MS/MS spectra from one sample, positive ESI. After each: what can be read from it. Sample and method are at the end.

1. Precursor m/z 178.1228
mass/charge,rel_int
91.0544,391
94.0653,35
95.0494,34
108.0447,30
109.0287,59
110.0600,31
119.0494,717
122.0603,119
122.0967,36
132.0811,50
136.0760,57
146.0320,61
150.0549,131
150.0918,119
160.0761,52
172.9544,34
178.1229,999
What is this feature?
The ion is C11H16NO+. Confidence 1.00. Eluted at 43 s.
Peak assignments: 91.0544 C7H7+ (loss of C4H9NO); 94.0653 C6H8N+ (loss of C5H8O); 95.0494 C6H7O+ (loss of C5H9N); 108.0447 C6H6NO+ (loss of C5H10); 110.0600 C6H8NO+ (loss of C5H8); 119.0494 C8H7O+ (loss of C3H9N); 122.0603 C7H8NO+ (loss of C4H8); 122.0967 C8H12N+ (loss of C3H4O); 132.0811 C9H10N+ (loss of C2H6O); 136.0760 C8H10NO+ (loss of C3H6); 150.0918 C9H12NO+ (loss of C2H4); 178.1229 precursor

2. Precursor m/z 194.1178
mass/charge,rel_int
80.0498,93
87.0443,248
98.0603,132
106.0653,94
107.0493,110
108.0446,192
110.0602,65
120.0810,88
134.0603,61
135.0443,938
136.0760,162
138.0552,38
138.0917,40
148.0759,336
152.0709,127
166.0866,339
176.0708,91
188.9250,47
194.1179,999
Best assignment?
The ion is C11H16NO2+. Confidence 1.00. Eluted at 44 s.
Peak assignments: 80.0498 C5H6N+; 87.0443 C4H7O2+; 98.0603 C5H8NO+ (loss of C6H8O); 106.0653 C7H8N+ (loss of C4H8O2); 107.0493 C7H7O+ (loss of C4H9NO); 108.0446 C6H6NO+ (loss of C5H10O); 110.0602 C6H8NO+ (loss of C5H8O); 120.0810 C8H10N+ (loss of C3H6O2); 134.0603 C8H8NO+ (loss of C3H8O); 135.0443 C8H7O2+ (loss of C3H9N); 136.0760 C8H10NO+ (loss of C3H6O); 138.0552 C7H8NO2+ (loss of C4H8); 138.0917 C8H12NO+ (loss of C3H4O); 148.0759 C9H10NO+ (loss of C2H6O); 152.0709 C8H10NO2+ (loss of C3H6); 166.0866 C9H12NO2+ (loss of C2H4); 194.1179 precursor

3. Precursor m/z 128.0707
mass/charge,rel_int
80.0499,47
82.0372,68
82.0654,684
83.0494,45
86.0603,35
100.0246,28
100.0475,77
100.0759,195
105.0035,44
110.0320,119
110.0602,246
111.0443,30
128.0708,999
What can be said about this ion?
The ion is C6H10NO2+. Confidence 1.00. Eluted at 46 s.
Peak assignments: 80.0499 C5H6N+ (loss of CH4O2); 82.0654 C5H8N+ (loss of CH2O2); 83.0494 C5H7O+ (loss of CH3NO); 86.0603 C4H8NO+ (loss of C2H2O); 100.0759 C5H10NO+ (loss of CO); 110.0602 C6H8NO+ (loss of H2O); 111.0443 C6H7O2+ (loss of NH3); 128.0708 precursor

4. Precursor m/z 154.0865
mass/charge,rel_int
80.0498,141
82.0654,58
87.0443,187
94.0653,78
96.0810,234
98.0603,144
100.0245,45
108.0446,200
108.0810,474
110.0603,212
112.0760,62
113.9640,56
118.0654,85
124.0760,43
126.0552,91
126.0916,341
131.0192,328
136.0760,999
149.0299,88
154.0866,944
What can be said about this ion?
The ion is C8H12NO2+. Confidence 0.99. Eluted at 47 s.
Peak assignments: 80.0498 C5H6N+ (loss of C3H6O2); 82.0654 C5H8N+ (loss of C3H4O2); 87.0443 C4H7O2+ (loss of C4H5N); 94.0653 C6H8N+ (loss of C2H4O2); 96.0810 C6H10N+ (loss of C2H2O2); 98.0603 C5H8NO+ (loss of C3H4O); 108.0446 C6H6NO+ (loss of C2H6O); 108.0810 C7H10N+ (loss of CH2O2); 110.0603 C6H8NO+ (loss of C2H4O); 112.0760 C6H10NO+ (loss of C2H2O); 118.0654 C8H8N+ (loss of 2 H2O); 124.0760 C7H10NO+ (loss of CH2O); 126.0552 C6H8NO2+ (loss of C2H4); 126.0916 C7H12NO+ (loss of CO); 136.0760 C8H10NO+ (loss of H2O); 154.0866 precursor

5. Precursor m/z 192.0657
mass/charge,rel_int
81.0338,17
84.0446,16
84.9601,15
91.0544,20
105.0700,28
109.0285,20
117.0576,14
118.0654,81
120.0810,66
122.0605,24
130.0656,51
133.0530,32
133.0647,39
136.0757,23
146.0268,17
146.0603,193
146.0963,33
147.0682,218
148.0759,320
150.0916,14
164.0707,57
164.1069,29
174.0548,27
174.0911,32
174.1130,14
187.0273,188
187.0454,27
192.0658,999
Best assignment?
Ion C10H10NO3+, likely [M+H]+ of C10H9NO3; structure open. Confidence 0.76. Eluted at 47 s.
Peak assignments: 81.0338 C5H5O+; 84.0446 C4H6NO+; 91.0544 C7H7+; 105.0700 C8H9+ (loss of C2HNO3); 109.0285 C6H5O2+ (loss of C4H5NO); 118.0654 C8H8N+ (loss of C2H2O3); 120.0810 C8H10N+ (loss of C2O3); 122.0605 C7H8NO+ (loss of C3H2O2); 130.0656 C9H8N+ (loss of CH2O3); 133.0530 C8H7NO+•; 133.0647 C9H9O+ (loss of CHNO2); 136.0757 C8H10NO+ (loss of C2O2); 146.0603 C9H8NO+ (loss of CH2O2); 147.0682 C9H9NO+•; 148.0759 C9H10NO+ (loss of CO2); 164.0707 C9H10NO2+ (loss of CO); 174.0548 C10H8NO2+ (loss of H2O); 192.0658 precursor

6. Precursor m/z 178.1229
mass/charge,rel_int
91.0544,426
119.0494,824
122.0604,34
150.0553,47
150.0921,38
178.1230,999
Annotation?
The ion is C11H16NO+. Confidence 1.00. Eluted at 53 s.
Peak assignments: 91.0544 C7H7+ (loss of C4H9NO); 119.0494 C8H7O+ (loss of C3H9N); 122.0604 C7H8NO+ (loss of C4H8); 150.0921 C9H12NO+ (loss of C2H4); 178.1230 precursor

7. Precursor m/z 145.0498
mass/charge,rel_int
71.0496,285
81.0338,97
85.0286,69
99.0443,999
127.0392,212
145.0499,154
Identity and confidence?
The ion is C6H9O4+. Confidence 1.00. Eluted at 58 s.
Peak assignments: 71.0496 C4H7O+ (loss of C2H2O3); 81.0338 C5H5O+ (loss of CH2O2 + H2O); 85.0286 C4H5O2+ (loss of C2H4O2); 99.0443 C5H7O2+ (loss of CH2O2); 127.0392 C6H7O3+ (loss of H2O); 145.0499 precursor

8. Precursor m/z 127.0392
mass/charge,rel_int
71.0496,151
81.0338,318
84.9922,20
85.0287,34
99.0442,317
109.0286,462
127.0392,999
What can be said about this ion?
The ion is C6H7O3+. Confidence 1.00. Eluted at 58 s.
Peak assignments: 71.0496 C4H7O+ (loss of C2O2); 81.0338 C5H5O+ (loss of CH2O2); 84.9922 C3HO3+ (loss of C3H6); 85.0287 C4H5O2+ (loss of C2H2O); 99.0442 C5H7O2+ (loss of CO); 109.0286 C6H5O2+ (loss of H2O); 127.0392 precursor

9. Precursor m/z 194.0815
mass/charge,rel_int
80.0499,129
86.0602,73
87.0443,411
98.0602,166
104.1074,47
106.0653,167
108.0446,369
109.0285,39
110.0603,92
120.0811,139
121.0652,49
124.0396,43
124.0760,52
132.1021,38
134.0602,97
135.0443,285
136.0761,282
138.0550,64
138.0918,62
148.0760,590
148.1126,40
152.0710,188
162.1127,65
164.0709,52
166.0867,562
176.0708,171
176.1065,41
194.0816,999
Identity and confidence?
The ion is C10H12NO3+. Confidence 1.00. Eluted at 59 s.
Peak assignments: 80.0499 C5H6N+; 86.0602 C4H8NO+; 87.0443 C4H7O2+; 98.0602 C5H8NO+ (loss of C5H4O2); 106.0653 C7H8N+ (loss of C3H4O3); 108.0446 C6H6NO+ (loss of C4H6O2); 109.0285 C6H5O2+ (loss of C4H7NO); 110.0603 C6H8NO+ (loss of C4H4O2); 120.0811 C8H10N+ (loss of C2H2O3); 121.0652 C8H9O+ (loss of C2H3NO2); 124.0396 C6H6NO2+ (loss of C4H6O); 124.0760 C7H10NO+ (loss of C3H2O2); 134.0602 C8H8NO+ (loss of C2H4O2); 135.0443 C8H7O2+ (loss of C2H5NO); 136.0761 C8H10NO+ (loss of C2H2O2); 138.0550 C7H8NO2+ (loss of C3H4O); 138.0918 C8H12NO+ (loss of C2O2); 148.0760 C9H10NO+ (loss of CH2O2); 152.0710 C8H10NO2+ (loss of C2H2O); 164.0709 C9H10NO2+ (loss of CH2O); 166.0867 C9H12NO2+ (loss of CO); 176.0708 C10H10NO2+ (loss of H2O); 194.0816 precursor

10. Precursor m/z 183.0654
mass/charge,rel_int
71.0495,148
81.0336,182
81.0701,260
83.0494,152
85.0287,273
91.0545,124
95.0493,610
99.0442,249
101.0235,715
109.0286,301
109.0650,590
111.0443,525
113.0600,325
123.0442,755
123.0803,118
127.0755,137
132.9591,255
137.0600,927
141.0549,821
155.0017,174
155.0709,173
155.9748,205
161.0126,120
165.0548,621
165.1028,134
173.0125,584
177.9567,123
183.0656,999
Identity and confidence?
The ion is C9H11O4+. Confidence 0.99. Eluted at 60 s.
Peak assignments: 71.0495 C4H7O+; 81.0336 C5H5O+; 81.0701 C6H9+; 83.0494 C5H7O+; 85.0287 C4H5O2+ (loss of C5H6O2); 91.0545 C7H7+ (loss of C2H4O4); 95.0493 C6H7O+ (loss of C3H4O3); 99.0442 C5H7O2+ (loss of C4H4O2); 101.0235 C4H5O3+ (loss of C5H6O); 109.0286 C6H5O2+ (loss of C3H6O2); 109.0650 C7H9O+ (loss of C2H2O3); 111.0443 C6H7O2+ (loss of C3H4O2); 113.0600 C6H9O2+ (loss of C3H2O2); 123.0442 C7H7O2+ (loss of C2H4O2); 127.0755 C7H11O2+ (loss of C2O2); 137.0600 C8H9O2+ (loss of CH2O2); 141.0549 C7H9O3+ (loss of C2H2O); 155.0709 C8H11O3+ (loss of CO); 165.0548 C9H9O3+ (loss of H2O); 183.0656 precursor

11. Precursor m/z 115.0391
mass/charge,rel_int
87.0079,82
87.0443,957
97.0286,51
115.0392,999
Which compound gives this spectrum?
The ion is C5H7O3+. Confidence 1.00. Eluted at 61 s.
Peak assignments: 87.0079 C3H3O3+ (loss of C2H4); 87.0443 C4H7O2+ (loss of CO); 97.0286 C5H5O2+ (loss of H2O); 115.0392 precursor

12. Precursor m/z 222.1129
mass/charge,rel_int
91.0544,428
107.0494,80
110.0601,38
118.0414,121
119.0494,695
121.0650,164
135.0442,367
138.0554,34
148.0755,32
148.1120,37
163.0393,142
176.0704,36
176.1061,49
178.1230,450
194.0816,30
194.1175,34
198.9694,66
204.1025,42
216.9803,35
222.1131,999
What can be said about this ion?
The ion is C12H16NO3+. Confidence 1.00. Eluted at 62 s.
Peak assignments: 91.0544 C7H7+; 107.0494 C7H7O+; 110.0601 C6H8NO+; 118.0414 C8H6O+•; 119.0494 C8H7O+; 121.0650 C8H9O+; 135.0442 C8H7O2+ (loss of C4H9NO); 138.0554 C7H8NO2+ (loss of C5H8O); 148.0755 C9H10NO+ (loss of C3H6O2); 148.1120 C10H14N+ (loss of C2H2O3); 163.0393 C9H7O3+ (loss of C3H9N); 176.0704 C10H10NO2+ (loss of C2H6O); 178.1230 C11H16NO+ (loss of CO2); 194.0816 C10H12NO3+ (loss of C2H4); 194.1175 C11H16NO2+ (loss of CO); 204.1025 C12H14NO2+ (loss of H2O); 222.1131 precursor

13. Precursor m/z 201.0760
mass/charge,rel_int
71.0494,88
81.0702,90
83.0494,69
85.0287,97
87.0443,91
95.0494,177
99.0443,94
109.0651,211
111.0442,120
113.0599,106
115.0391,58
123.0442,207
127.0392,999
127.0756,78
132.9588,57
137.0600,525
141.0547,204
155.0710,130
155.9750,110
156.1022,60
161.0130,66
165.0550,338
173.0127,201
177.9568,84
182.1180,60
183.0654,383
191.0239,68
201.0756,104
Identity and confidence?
The ion is C9H13O5+. Confidence 0.99. Eluted at 62 s.
Peak assignments: 71.0494 C4H7O+; 81.0702 C6H9+; 83.0494 C5H7O+; 85.0287 C4H5O2+; 87.0443 C4H7O2+; 95.0494 C6H7O+; 99.0443 C5H7O2+; 109.0651 C7H9O+ (loss of C2H4O4); 111.0442 C6H7O2+ (loss of C3H6O3); 113.0599 C6H9O2+ (loss of C3H4O3); 115.0391 C5H7O3+ (loss of C4H6O2); 123.0442 C7H7O2+ (loss of C2H6O3); 127.0392 C6H7O3+ (loss of C3H6O2); 127.0756 C7H11O2+ (loss of C2H2O3); 137.0600 C8H9O2+ (loss of CH2O2 + H2O); 141.0547 C7H9O3+ (loss of C2H4O2); 155.0710 C8H11O3+ (loss of CH2O2); 165.0550 C9H9O3+ (loss of 2 H2O); 183.0654 C9H11O4+ (loss of H2O); 201.0756 precursor

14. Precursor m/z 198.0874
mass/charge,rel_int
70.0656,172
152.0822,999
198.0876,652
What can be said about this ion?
Ion C8H12N3O3+, likely [M+H]+ of C8H11N3O3; structure open. Class: Carboxylic acids and derivatives. Confidence 0.95. Eluted at 64 s.
Candidates for C8H11N3O3 [M+H]+, with the chance of each: N-Acetylhistidine, CC(=O)NC(Cc1cnc[nH]1)C(=O)O: 15%; something else: 85%
Peak assignments: 70.0656 C4H8N+; 152.0822 C7H10N3O+ (loss of CH2O2); 198.0876 precursor

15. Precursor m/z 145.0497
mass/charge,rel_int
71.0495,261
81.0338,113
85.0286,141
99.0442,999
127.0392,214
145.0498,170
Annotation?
The ion is C6H9O4+. Confidence 1.00. Eluted at 66 s.
Peak assignments: 71.0495 C4H7O+ (loss of C2H2O3); 81.0338 C5H5O+ (loss of CH2O2 + H2O); 85.0286 C4H5O2+ (loss of C2H4O2); 99.0442 C5H7O2+ (loss of CH2O2); 127.0392 C6H7O3+ (loss of H2O); 145.0498 precursor

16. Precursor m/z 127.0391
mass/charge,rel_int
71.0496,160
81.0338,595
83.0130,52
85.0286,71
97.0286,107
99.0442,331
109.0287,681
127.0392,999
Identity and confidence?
Level 3: related to the [M+H]+ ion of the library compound, Cc1cc(O)c(C)o1, with +O -H2 (+13.9793 Da). So [M+H]+ of C6H6O3. Reads as CH2 oxidized to a carbonyl. The link is tentative. Co-elutes with scan 15, which gives this ion as a fragment: possibly formed in the source. Eluted at 67 s.
Peak assignments: 71.0496 C4H7O+ (loss of C2O2); 81.0338 C5H5O+ (loss of CH2O2); 83.0130 C4H3O2+ (loss of C2H4O); 85.0286 C4H5O2+ (loss of C2H2O); 99.0442 C5H7O2+ (loss of CO); 109.0287 C6H5O2+ (loss of H2O); 127.0392 precursor

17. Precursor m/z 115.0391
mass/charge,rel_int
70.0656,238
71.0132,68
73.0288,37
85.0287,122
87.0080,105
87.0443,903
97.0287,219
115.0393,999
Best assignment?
Level 4: C5H7O3+. Eluted at 71 s.
Peak assignments: 71.0132 C3H3O2+ (loss of C2H4O); 73.0288 C3H5O2+ (loss of C2H2O); 85.0287 C4H5O2+ (loss of CH2O); 87.0080 C3H3O3+ (loss of C2H4); 87.0443 C4H7O2+ (loss of CO); 97.0287 C5H5O2+ (loss of H2O); 115.0393 precursor

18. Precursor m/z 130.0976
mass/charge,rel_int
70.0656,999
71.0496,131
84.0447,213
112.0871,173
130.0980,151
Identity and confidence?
Ion C5H12N3O+, likely [M+H]+ of C5H11N3O; structure open. Confidence 0.86. Eluted at 71 s.
Candidates for C5H11N3O [M+H]+, with the chance of each: 4-guanidinobutanal, N=C(N)NCCCC=O: 30%; 2-hydroxypyrrolidine-1-carboximidamide, N=C(N)N1CCCC1O: 15%; something else: 55%
Peak assignments: 70.0656 C4H8N+ (loss of CH4N2O); 71.0496 C4H7O+ (loss of CH5N3); 84.0447 C4H6NO+ (loss of CH6N2); 112.0871 C5H10N3+ (loss of H2O); 130.0980 precursor

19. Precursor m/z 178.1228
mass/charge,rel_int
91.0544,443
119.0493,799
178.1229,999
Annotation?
The ion is C11H16NO+. Confidence 0.99. Eluted at 73 s.
Peak assignments: 91.0544 C7H7+ (loss of C4H9NO); 119.0493 C8H7O+ (loss of C3H9N); 178.1229 precursor

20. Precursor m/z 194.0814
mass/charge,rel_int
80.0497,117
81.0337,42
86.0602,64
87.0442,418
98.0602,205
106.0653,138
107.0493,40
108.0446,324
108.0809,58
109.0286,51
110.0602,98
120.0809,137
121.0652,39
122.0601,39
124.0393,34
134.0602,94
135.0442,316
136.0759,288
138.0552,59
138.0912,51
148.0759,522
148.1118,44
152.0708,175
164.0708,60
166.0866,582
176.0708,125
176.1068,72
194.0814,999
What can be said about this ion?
The ion is C10H12NO3+. Confidence 1.00. Eluted at 77 s.
Candidates, with the chance of each: 4-[2-formyl-5-(hydroxymethyl)pyrrol-1-yl]butanoic acid, O=Cc1ccc(CO)n1CCCC(=O)O as [M+H-H2O]+: 19%; CCC1C(=O)OCc2ccc(C=O)n21 as [M+H]+: 4%; something else: 77%
Peak assignments: 80.0497 C5H6N+; 81.0337 C5H5O+; 86.0602 C4H8NO+; 87.0442 C4H7O2+; 98.0602 C5H8NO+ (loss of C5H4O2); 106.0653 C7H8N+ (loss of C3H4O3); 107.0493 C7H7O+ (loss of C3H5NO2); 108.0446 C6H6NO+ (loss of C4H6O2); 108.0809 C7H10N+ (loss of C3H2O3); 109.0286 C6H5O2+ (loss of C4H7NO); 110.0602 C6H8NO+ (loss of C4H4O2); 120.0809 C8H10N+ (loss of C2H2O3); 121.0652 C8H9O+ (loss of C2H3NO2); 122.0601 C7H8NO+ (loss of C3H4O2); 124.0393 C6H6NO2+ (loss of C4H6O); 134.0602 C8H8NO+ (loss of C2H4O2); 135.0442 C8H7O2+ (loss of C2H5NO); 136.0759 C8H10NO+ (loss of C2H2O2); 138.0552 C7H8NO2+ (loss of C3H4O); 138.0912 C8H12NO+ (loss of C2O2); 148.0759 C9H10NO+ (loss of CH2O2); 152.0708 C8H10NO2+ (loss of C2H2O); 164.0708 C9H10NO2+ (loss of CH2O); 166.0866 C9H12NO2+ (loss of CO); 176.0708 C10H10NO2+ (loss of H2O); 194.0814 precursor

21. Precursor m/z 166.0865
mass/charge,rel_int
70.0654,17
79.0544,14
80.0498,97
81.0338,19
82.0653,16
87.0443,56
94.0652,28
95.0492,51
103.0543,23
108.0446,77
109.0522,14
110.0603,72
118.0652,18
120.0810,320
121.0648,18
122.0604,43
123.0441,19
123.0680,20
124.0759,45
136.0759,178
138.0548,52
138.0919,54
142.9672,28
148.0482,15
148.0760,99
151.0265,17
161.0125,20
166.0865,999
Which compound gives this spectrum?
The ion is C9H12NO2+. Confidence 0.99. Eluted at 78 s.
Peak assignments: 70.0654 C4H8N+ (loss of C5H4O2); 79.0544 C6H7+ (loss of C3H5NO2); 80.0498 C5H6N+ (loss of C4H6O2); 81.0338 C5H5O+ (loss of C4H7NO); 82.0653 C5H8N+ (loss of C4H4O2); 87.0443 C4H7O2+ (loss of C5H5N); 94.0652 C6H8N+ (loss of C3H4O2); 95.0492 C6H7O+ (loss of C3H5NO); 103.0543 C8H7+ (loss of CH5NO2); 108.0446 C6H6NO+ (loss of C3H6O); 110.0603 C6H8NO+ (loss of C3H4O); 118.0652 C8H8N+ (loss of CH4O2); 120.0810 C8H10N+ (loss of CH2O2); 121.0648 C8H9O+ (loss of CH3NO); 122.0604 C7H8NO+ (loss of C2H4O); 123.0441 C7H7O2+ (loss of C2H5N); 124.0759 C7H10NO+ (loss of C2H2O); 136.0759 C8H10NO+ (loss of CH2O); 138.0548 C7H8NO2+ (loss of C2H4); 138.0919 C8H12NO+ (loss of CO); 148.0760 C9H10NO+ (loss of H2O); 166.0865 precursor

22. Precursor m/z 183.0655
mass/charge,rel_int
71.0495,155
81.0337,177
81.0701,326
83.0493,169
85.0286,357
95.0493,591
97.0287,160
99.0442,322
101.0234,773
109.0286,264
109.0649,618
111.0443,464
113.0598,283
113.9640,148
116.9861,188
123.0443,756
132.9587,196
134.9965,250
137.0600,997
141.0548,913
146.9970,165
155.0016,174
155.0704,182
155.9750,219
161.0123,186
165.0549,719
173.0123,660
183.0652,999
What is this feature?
The ion is C9H11O4+. Confidence 0.99. Eluted at 81 s.
Peak assignments: 71.0495 C4H7O+; 81.0337 C5H5O+; 81.0701 C6H9+; 83.0493 C5H7O+; 85.0286 C4H5O2+ (loss of C5H6O2); 95.0493 C6H7O+ (loss of C3H4O3); 97.0287 C5H5O2+ (loss of C4H6O2); 99.0442 C5H7O2+ (loss of C4H4O2); 101.0234 C4H5O3+ (loss of C5H6O); 109.0286 C6H5O2+ (loss of C3H6O2); 109.0649 C7H9O+ (loss of C2H2O3); 111.0443 C6H7O2+ (loss of C3H4O2); 113.0598 C6H9O2+ (loss of C3H2O2); 123.0443 C7H7O2+ (loss of C2H4O2); 137.0600 C8H9O2+ (loss of CH2O2); 141.0548 C7H9O3+ (loss of C2H2O); 155.0704 C8H11O3+ (loss of CO); 165.0549 C9H9O3+ (loss of H2O); 183.0652 precursor

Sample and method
Source: Solanum lycopersicum
MS platform: Q Exactive
Study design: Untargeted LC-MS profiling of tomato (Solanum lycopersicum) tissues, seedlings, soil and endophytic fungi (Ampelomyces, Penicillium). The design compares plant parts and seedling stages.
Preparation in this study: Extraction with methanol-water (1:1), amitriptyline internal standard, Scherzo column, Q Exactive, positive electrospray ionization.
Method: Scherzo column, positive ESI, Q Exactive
Material: Core
Extract: methanol-water (1:1)
Project: Tomato Endophyte Positive Mode
